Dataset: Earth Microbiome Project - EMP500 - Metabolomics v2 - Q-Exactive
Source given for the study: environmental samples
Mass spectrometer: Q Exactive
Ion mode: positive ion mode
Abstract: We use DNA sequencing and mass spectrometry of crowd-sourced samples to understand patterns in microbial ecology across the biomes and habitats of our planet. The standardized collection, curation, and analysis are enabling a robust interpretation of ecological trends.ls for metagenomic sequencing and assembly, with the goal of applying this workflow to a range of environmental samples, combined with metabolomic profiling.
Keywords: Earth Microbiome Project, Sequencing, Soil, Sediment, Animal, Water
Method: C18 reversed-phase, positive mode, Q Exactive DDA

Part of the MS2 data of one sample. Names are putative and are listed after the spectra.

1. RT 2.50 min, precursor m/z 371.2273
89.0597:100[C4H9O2+] 133.0859:48[C6H13O3+] 177.1120:13[C8H17O4+] 87.0442:5[C4H7O2+] 107.0700:4[C4H11O3+] 60.0561:3 192.2009:2 78.1064:2
2. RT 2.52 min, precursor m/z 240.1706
155.1066:100[C9H15O2+ (C3H7N3 lost)] 240.1706:76[precursor] 111.0804:21[C7H11O+] 86.0713:17[C3H8N3+] 109.1012:15[C8H13+] 222.1237:6 60.0560:6 95.0855:6[C7H11+] 198.1483:5[C11H20NO2+ (CH2N2 lost)] 72.0558:4 94.0652:4 137.0959:4 93.0698:3 222.1600:3 180.1385:2 166.1231:2 70.0654:2 204.1129:2
3. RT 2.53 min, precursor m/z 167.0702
167.0702:100[precursor] 107.0854:11 109.0647:11[C7H9O+ (C2H2O2 lost)] 123.0439:9[C7H7O2+ (C2H4O lost)] 107.0491:6[C7H7O+ (C2H4O2 lost)] 79.0543:5[C6H7+ (C3H4O3 lost)] 149.0960:5 125.0961:4 121.1011:4 149.0595:4[C9H9O2+ (H2O lost)] 152.0468:4[C8H8O3+•] 124.0518:4[C7H8O2+•] 93.0698:4[C7H9+ (C2H2O3 lost)] 78.0466:3[C6H6+•] 81.0701:3[C6H9+ (C3H2O3 lost)] 125.0596:2[C7H9O2+ (C2H2O lost)] 131.0855:2 121.0647:2[C8H9O+ (CH2O2 lost)]
4. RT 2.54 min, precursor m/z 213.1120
167.0701:100[C9H11O3+ (C2H6O lost)] 152.1068:50 107.0490:42[C7H7O+] 195.1149:41 163.0753:41[C10H11O2+ (CH6O2 lost)] 110.0600:32 135.0802:20[C9H11O+ (C2H6O3 lost)] 133.0760:18 170.1180:12 111.0552:12 153.0908:10[C9H13O2+ (C2H4O2 lost)] 125.0962:9[C8H13O+ (C3H4O3 lost)] 83.0855:8[C6H11+] 111.0804:6[C7H11O+] 95.0491:6[C6H7O+] 124.1120:5 79.0544:5[C6H7+] 93.0699:5[C7H9+]
5. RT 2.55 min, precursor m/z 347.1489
175.0753:100[C11H11O2+] 167.0702:80[C9H11O3+] 181.0858:76[C10H13O3+] 147.0439:45[C9H7O2+] 149.0597:27[C9H9O2+] 301.1074:24[C17H17O5+ (C2H6O lost)] 107.0490:21[C7H7O+] 137.0595:17[C8H9O2+] 153.0544:16[C8H9O3+] 157.0647:16[C11H9O+] 147.0802:15[C10H11O+] 129.0697:15[C10H9+] 121.0648:15[C8H9O+] 193.0856:14[C11H13O3+] 123.0439:12[C7H7O2+] 271.0959:12[C16H15O4+ (C3H8O2 lost)] 163.0754:11[C10H11O2+] 329.1381:10[C19H21O5+ (H2O lost)]

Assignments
1 (371.2273): The ion is C16H35O9+. Likely class: Organooxygen compounds.
2 (240.1706): The ion is C12H22N3O2+.
3 (167.0702): The ion is C9H11O3+. Possibly formed in the source.
4 (213.1120): Ion C11H17O4+, likely [M+H]+ of C11H16O4; structure open. Likely class: Phenols.
Structure candidates for C11H16O4 [M+H]+, most likely first: 4-(3-hydroxypropyl)-2,6-dimethoxyphenol, COc1cc(CCCO)cc(OC)c1O (0.22); 4-[(2S)-2-hydroxypropyl]-2,6-dimethoxyphenol, COc1cc(CC(C)O)cc(OC)c1O (0.06); not listed (0.72)
5 (347.1489): The ion is C19H23O6+.
